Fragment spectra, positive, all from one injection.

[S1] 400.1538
strong (>30%): 107.0491 [C7H7O+] 130.0651 [C9H8N+] 294.1120 [C18H16NO3+]
medium (5-30%): 200.0702 [C12H10NO2+] 234.0915 [C16H12NO+] 248.1070 [C17H14NO+]
Interpretation: The ion is C25H22NO4+. Another ion of the same compound would help confirm this. Confidence 0.96. RT 215 s.

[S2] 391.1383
strong (>30%): 313.1064 [C18H17O5+] 355.1176 [C20H19O6+]
medium (5-30%): 271.0972 [C16H15O4+] 281.0817 314.1100
weak (<5%): 83.0851 91.9096 99.0436 [C5H7O2+] 107.0860 123.0805 [C8H11O+] 356.1202
Interpretation: Ion C20H23O8+, likely [M+H]+ of C20H22O8; structure open. Confidence 0.94. RT 216 s.

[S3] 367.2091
strong (>30%): 367.2099 [precursor]
medium (5-30%): 81.0699 [C6H9+] 83.0857 [C6H11+] 93.0699 [C7H9+] 95.0854 [C7H11+] 109.1012 [C8H13+] 119.0856 [C9H11+] 126.0912 137.0958 [C9H13O+] 195.1011 [C11H15O3+] 239.1791 [C18H23+] 251.1252 267.1747 [C19H23O+] 285.1846 [C19H25O2+] 309.1674 313.1790 [C20H25O3+] 331.1904 [C20H27O4+] 349.2007 [C20H29O5+]
weak (<5%): 55.0546 [C4H7+] 121.1012 [C9H13+] 145.1014 [C11H13+] 149.0959 [C10H13O+] 199.1485 [C15H19+] 249.1650 257.1897 [C18H25O+] 261.1482 [C16H21O3+] 295.1689 [C20H23O2+] 350.2049
Interpretation: Ion C20H31O6+, likely [M+H]+ of C20H30O6; structure open. Confidence 0.90. RT 207 s.

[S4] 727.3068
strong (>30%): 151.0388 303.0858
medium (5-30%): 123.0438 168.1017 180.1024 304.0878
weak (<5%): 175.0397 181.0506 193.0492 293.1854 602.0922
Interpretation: Unknown. RT 216 s.

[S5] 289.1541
strong (>30%): 97.0649 [C6H9O+] 108.0442 [C6H6NO+] 122.0599 [C7H8NO+] 138.0914 [C8H12NO+] 140.1069 [C8H14NO+] 150.0549 [C8H8NO2+] 164.0704 [C9H10NO2+] 230.1171 [C14H16NO2+] 272.1273 [C16H18NO3+] 289.1535 [precursor]
medium (5-30%): 67.0544 [C5H7+] 95.0855 [C7H11+] 124.0751 [C7H10NO+] 136.0754 [C8H10NO+] 151.0614 152.0706 [C8H10NO2+] 202.0862 [C12H12NO2+] 216.1014 [C13H14NO2+] 244.1333 [C15H18NO2+]
weak (<5%): 94.0649 [C6H8N+] 105.0695 160.0754 [C10H10NO+] 161.0961 166.0862 [C9H12NO2+] 174.0909 [C11H12NO+] 177.0887 202.1222 [C13H16NO+] 244.0978
Interpretation: The ion is C16H21N2O3+. Confidence 0.99. RT 210 s.

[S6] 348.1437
strong (>30%): 267.1010 [C17H15O3+] 295.0958 [C18H15O4+]
medium (5-30%): 221.0965 [C16H13O+] 249.0905 [C17H13O2+] 277.0855 [C18H13O3+] 296.0998 313.1073 [C18H17O5+]
Interpretation: The ion is C18H22NO6+. Confidence 0.99. RT 205 s.

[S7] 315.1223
strong (>30%): 107.0490 [C7H7O+] 133.0647 [C9H9O+] 149.0595 [C9H9O2+] 297.1123 [C18H17O4+]
medium (5-30%): 81.0697 [C6H9+] 108.0522 123.0438 [C7H7O2+] 177.0912 [C11H13O2+] 223.0752 [C15H11O2+] 278.0894 279.1005 [C18H15O3+] 283.0952 296.0985 315.1223 [precursor]
weak (<5%): 52.0598 55.9787 107.0858 [C8H11+] 118.9504 149.9544 156.0768 157.0799 159.0105 272.0175
Interpretation: Ion C18H19O5+, likely [M+H]+ of C18H18O5; structure open. Confidence 0.75. RT 216 s.
Possible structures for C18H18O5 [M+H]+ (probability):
  0.13 5-Hydroxyenterolactone, O=C1OCC(Cc2cccc(O)c2)C1Cc1cc(O)cc(O)c1
  0.12 6-Hydroxyenterolactone, O=C1OCC(Cc2cccc(O)c2)C1Cc1cc(O)ccc1O
  0.09 2'-Hydroxyenterolactone, O=C1OCC(Cc2cccc(O)c2O)C1Cc1cccc(O)c1
  0.08 7-Hydroxyenterolactone, O=C1OCC(Cc2cccc(O)c2)C1C(O)c1cccc(O)c1
  0.07 6'-Hydroxyenterolactone, O=C1OCC(Cc2cc(O)ccc2O)C1Cc1cccc(O)c1
  0.51 none of these

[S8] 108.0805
strong (>30%): 79.0543 [C6H7+] 108.0807 [precursor]
medium (5-30%): 53.0391 [C4H5+] 65.0390 [C5H5+] 67.0545 [C5H7+] 80.0497 [C5H6N+] 81.0700 [C6H9+] 91.0542 [C7H7+] 93.0572 [C6H7N+•] 95.0491 105.0699
weak (<5%): 55.0183 80.0578 81.0336 86.0063 92.0572 94.0415
Interpretation: The ion is C7H10N+. Confidence 1.00. RT 220 s.

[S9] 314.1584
strong (>30%): 83.0856 [C6H11+] 126.0913 [C7H12NO+]
medium (5-30%): 55.0547 [C4H7+] 84.0811 [C5H10N+] 107.0491 [C7H7O+] 121.0650 [C8H9O+] 133.0649 [C9H9O+] 133.1576 151.0390 [C8H7O3+] 196.1336 [C11H18NO2+] 224.0826 236.1280 [C13H18NO3+] 278.1392 [C15H20NO4+] 296.1472
weak (<5%): 58.9639
Interpretation: The ion is C15H24NO6+. Confidence 0.97. RT 201 s.

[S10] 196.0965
strong (>30%): 108.0807 [C7H10N+] 136.0756 [C8H10NO+] 150.0912 [C9H12NO+]
medium (5-30%): 134.0961 [C9H12N+] 168.1018 [C9H14NO2+] 178.0860 [C10H12NO2+] 196.0965 [precursor]
weak (<5%): 109.0842 113.9637 131.9743
Interpretation: The ion is C10H14NO3+. Confidence 1.00. RT 219 s.

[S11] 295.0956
strong (>30%): 267.1010 [C17H15O3+] 295.0958 [precursor]
medium (5-30%): 197.0120 221.0959 [C16H13O+] 225.0909 [C15H13O2+] 249.0906 [C17H13O2+] 277.0851 [C18H13O3+]
weak (<5%): 107.0490 [C7H7O+] 173.0596 207.0797 [C15H11O+] 215.0229 222.0998 237.0910 [C16H13O2+] 250.0950 267.0538 268.1047
Interpretation: The ion is C18H15O4+. Confidence 1.00. RT 205 s.

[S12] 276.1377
strong (>30%): 276.1378 [precursor]
medium (5-30%): 93.0699 [C7H9+] 147.1163 189.1272 232.1120 [C17H14N+] 257.1899
weak (<5%): 95.0853 [C7H11+] 99.0440 105.0699 [C8H9+] 107.0858 [C8H11+] 109.1010 119.0855 [C9H11+] 121.1009 [C9H13+] 123.0807 [C8H11O+] 131.0859 [C10H11+] 133.1012 [C10H13+] 135.0804 [C9H11O+] 135.1169 137.0968 [C9H13O+] 145.1011 [C11H13+] 149.0961 [C10H13O+] 157.1006 [C12H13+] 161.0969 [C11H13O+] 163.1116 176.1149 187.1484 191.1066 259.1695
Interpretation: The ion is C19H18NO+. Confidence 0.99. RT 214 s.

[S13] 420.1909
strong (>30%): 261.1017 [C17H13N2O+] 420.1913 [precursor]
medium (5-30%): 144.0805 [C10H10N+] 261.1288 262.1059 289.0962 [C18H13N2O2+] 374.1850 [C23H24N3O2+]
weak (<5%): 83.0855 84.0812 109.0648 126.0912 130.0653 [C9H8N+] 327.6543 391.2318
Interpretation: Best ion formula, uncertain: C24H26N3O4+. Confidence 0.61. RT 220 s.

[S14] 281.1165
strong (>30%): 107.0490 [C7H7O+] 133.0647 [C9H9O+] 187.0751 263.1065 [C18H15O2+] 281.1164 [precursor]
medium (5-30%): 145.0647 [C10H9O+] 147.0801 [C10H11O+] 161.0596 187.1113 239.1066
weak (<5%): 108.0523 121.0647 [C8H9O+] 127.1112 159.0810 [C11H11O+] 188.0788 235.1116
Interpretation: Level 3: related to the [M+H-H2O]+ ion of Enterodiol, OCC(Cc1cccc(O)c1)C(CO)Cc1cccc(O)c1, with -H4 (-4.0313 Da). That gives C18H17O3+. The link is tentative. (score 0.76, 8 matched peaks). RT 196 s.

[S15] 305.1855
strong (>30%): 180.1017 [C10H14NO2+]
medium (5-30%): 108.0808 [C7H10N+] 124.0757 [C7H10NO+] 138.0913 [C8H12NO+] 166.0862 [C9H12NO2+] 181.1055 245.1647 [C15H21N2O+] 305.1844 [precursor]
weak (<5%): 95.0854 [C7H11+] 107.0491 [C7H7O+] 120.0807 157.0651 168.1021 287.1379
Interpretation: The ion is C17H25N2O3+. Confidence 0.98. RT 200 s.

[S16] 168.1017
strong (>30%): 108.0807 [C7H10N+]
medium (5-30%): 150.0910 [C9H12NO+] 168.1017 [precursor]
weak (<5%): 55.0183
Interpretation: The ion is C9H14NO2+. Possibly formed in the source. Confidence 1.00. RT 219 s.

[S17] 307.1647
strong (>30%): 122.0599 [C7H8NO+] 138.0911 [C8H12NO+] 150.0549 [C8H8NO2+] 164.0708 [C9H10NO2+] 230.1175 [C14H16NO2+] 244.1330 [C15H18NO2+] 272.1276 [C16H18NO3+] 289.1540 [C16H21N2O3+] 290.1370
medium (5-30%): 95.0855 [C7H11+] 97.0648 [C6H9O+] 108.0440 [C6H6NO+] 140.1068 [C8H14NO+] 152.0704 [C8H10NO2+] 174.0913 [C11H12NO+] 180.1016 [C10H14NO2+] 181.1054 202.1223 [C13H16NO+] 216.1017 [C13H14NO2+] 216.1382 [C14H18NO+] 231.1216 273.1312
weak (<5%): 136.0759 243.0896 244.0956 289.1214 289.1786
Interpretation: The ion is C16H23N2O4+. Confidence 0.98. RT 209 s.

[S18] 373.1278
strong (>30%): 313.1063 [C18H17O5+] 355.1174 [C20H19O6+]
medium (5-30%): 253.0857 [C16H13O3+] 271.0962 [C16H15O4+] 281.0804 [C17H13O4+] 298.0827 314.1093 356.1207
weak (<5%): 282.0855 283.0952 285.1106
Interpretation: Ion C20H21O7+, likely [M+H]+ of C20H20O7; structure open. Confidence 0.88. RT 214 s.

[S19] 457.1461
strong (>30%): 232.0703 [C11H13NaO4+•] 457.1458 [precursor]
medium (5-30%): 230.0553
weak (<5%): 217.0480 [C10H10NaO4+] 233.0754
Interpretation: Ion C22H26NaO9+, likely [M+Na]+ of C22H26O9; structure open. Confidence 0.91. RT 212 s.
Possible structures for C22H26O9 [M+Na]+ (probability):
  0.12 COc1cc(C(=O)C(CO)Oc2c(OC)cc(C=CCO)cc2OC)cc(OC)c1O (in silico)
  0.05 COc1cc(C(O)C(CO)Oc2c(OC)cc(C=CCO)cc2OC)cc2c1OCO2 (in silico)
  0.83 none of these

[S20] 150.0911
strong (>30%): 150.0912 [precursor]
medium (5-30%): 91.0543 [C7H7+] 93.0698 [C7H9+] 105.0334 [C7H5O+] 107.0855 [C8H11+] 108.0808 [C7H10N+] 123.0805 [C8H11O+]
weak (<5%): 55.0183 [C3H3O+] 67.0545 [C5H7+] 69.0337 [C4H5O+] 79.0543 [C6H7+] 81.0698 [C6H9+] 92.0572 94.0733 95.0490 [C6H7O+] 95.0853 [C7H11+] 105.0696 [C8H9+] 106.0365 107.0731 109.0646 [C7H9O+] 121.0645 [C8H9O+] 121.1013 122.0188 122.0962 [C8H12N+] 122.1045 131.0854 133.1010 141.0539
Interpretation: The ion is C9H12NO+. Possibly formed in the source. Confidence 1.00. RT 219 s.

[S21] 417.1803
strong (>30%): 107.0490 [C7H7O+] 130.0650 [C9H8N+] 188.0704 [C11H10NO2+] 294.1118 [C18H16NO3+]
medium (5-30%): 146.0600 [C9H8NO+] 234.0911 [C16H12NO+] 295.1159 311.1383 [C18H19N2O3+] 400.1542 [C25H22NO4+]
weak (<5%): 189.0741 200.0705 205.0980 [C11H13N2O2+] 248.1064
Interpretation: Ion C25H25N2O4+, likely [M+H]+ of C25H24N2O4; structure open. Confidence 0.99. RT 215 s.

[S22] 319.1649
strong (>30%): 148.0755 [C9H10NO+] 166.0861 [C9H12NO2+] 194.0809 [C10H12NO3+]
medium (5-30%): 83.0854 [C6H11+] 126.0913 [C7H12NO+] 231.1494 [C14H19N2O+] 256.0969 [C15H14NO3+] 273.1592 [C16H21N2O2+] 301.1544 [C17H21N2O3+]
weak (<5%): 55.0547 [C4H7+] 135.0675 149.0805 167.0894 176.0704 [C10H10NO2+] 195.0845 259.1434 [C15H19N2O2+] 291.1686 302.1018
Interpretation: Ion C17H23N2O4+, likely [M+H]+ of C17H22N2O4; structure open. Confidence 0.95. RT 211 s.

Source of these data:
Organism: Homo sapiens
Mass spectrometer: Q Exactive
Preparation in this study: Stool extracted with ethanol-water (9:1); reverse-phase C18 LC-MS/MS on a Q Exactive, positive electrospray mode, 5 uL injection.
Material: stool
Time: visit 2
Extract: ethanol-water (9:1)
Method: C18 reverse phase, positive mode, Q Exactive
Treatment: baseline (normal sleep)
Study: ONR Primary - Stool
Keywords: metabolomics, GNPS, Humans, Sleep
MassIVE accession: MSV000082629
